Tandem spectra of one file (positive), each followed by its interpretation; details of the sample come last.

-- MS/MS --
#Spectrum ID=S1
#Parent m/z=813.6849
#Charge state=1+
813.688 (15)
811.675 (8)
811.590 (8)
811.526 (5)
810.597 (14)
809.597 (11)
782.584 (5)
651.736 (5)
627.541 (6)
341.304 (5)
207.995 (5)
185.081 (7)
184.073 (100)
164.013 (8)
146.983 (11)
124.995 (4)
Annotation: Ion C47H94N2O6P+, likely [M+H]+ of C47H93N2O6P; structure open. Likely class: Sphingolipids. Eluted at 2769 s.

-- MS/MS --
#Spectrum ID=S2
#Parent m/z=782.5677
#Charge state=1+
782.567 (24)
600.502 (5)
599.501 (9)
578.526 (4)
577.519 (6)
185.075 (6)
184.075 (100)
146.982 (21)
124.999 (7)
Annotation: Composition C42H82NNaO8P+; not identified further. Likely class: Glycerophospholipids. Eluted at 2756 s.

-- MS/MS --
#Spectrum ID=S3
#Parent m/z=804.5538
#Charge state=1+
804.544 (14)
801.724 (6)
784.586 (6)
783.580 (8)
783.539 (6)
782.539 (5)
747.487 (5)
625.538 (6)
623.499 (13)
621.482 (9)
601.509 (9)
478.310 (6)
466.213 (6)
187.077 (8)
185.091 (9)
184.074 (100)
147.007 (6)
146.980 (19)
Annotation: Ion C46H79NO8P+, likely [M+H]+ of C46H78NO8P; structure open. Likely class: Glycerophospholipids. Eluted at 2754 s.

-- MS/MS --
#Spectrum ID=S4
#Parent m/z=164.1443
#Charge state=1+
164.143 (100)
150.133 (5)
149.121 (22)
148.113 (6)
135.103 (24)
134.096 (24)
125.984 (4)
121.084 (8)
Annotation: Ion C11H18N+, likely [M+H]+ of C11H17N; structure open. Likely class: Pyridines and derivatives. Eluted at 2776 s.

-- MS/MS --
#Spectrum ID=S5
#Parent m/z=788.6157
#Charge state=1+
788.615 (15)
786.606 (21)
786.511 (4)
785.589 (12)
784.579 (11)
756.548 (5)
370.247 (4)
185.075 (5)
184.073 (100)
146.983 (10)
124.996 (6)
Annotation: Ion C44H87NO8P+, likely [M+H]+ of C44H86NO8P; structure open. Likely class: Glycerophospholipids. Eluted at 2889 s.

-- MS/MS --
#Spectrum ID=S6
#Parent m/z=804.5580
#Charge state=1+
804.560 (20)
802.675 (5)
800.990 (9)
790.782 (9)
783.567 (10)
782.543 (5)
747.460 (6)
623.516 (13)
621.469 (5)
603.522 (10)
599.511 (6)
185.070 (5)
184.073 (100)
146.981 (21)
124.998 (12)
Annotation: Ion C46H79NO8P+, likely [M+H]+ of C46H78NO8P; structure open. Likely class: Glycerophospholipids. Eluted at 2770 s.

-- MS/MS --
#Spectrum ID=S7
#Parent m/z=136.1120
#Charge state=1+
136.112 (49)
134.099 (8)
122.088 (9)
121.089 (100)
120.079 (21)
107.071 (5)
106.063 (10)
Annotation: Composition C9H14N+; not identified further. Likely class: Pyridines and derivatives. Eluted at 2829 s.

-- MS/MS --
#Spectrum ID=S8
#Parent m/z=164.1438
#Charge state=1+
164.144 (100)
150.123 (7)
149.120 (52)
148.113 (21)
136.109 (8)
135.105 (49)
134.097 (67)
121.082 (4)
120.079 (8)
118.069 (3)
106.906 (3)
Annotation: Ion C11H18N+, likely [M+H]+ of C11H17N; structure open. Eluted at 2872 s.

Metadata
Organism or sample type: Homo sapiens
Acquired on: maXis
Study design: Metabolomics of human cystic fibrosis lung tissue samples analysed by mass spectrometry.
Material: lung tissue
Clinical group: cystic fibrosis
Method: maXis instrument
Project: CysticFibrosis LungTissue
MassIVE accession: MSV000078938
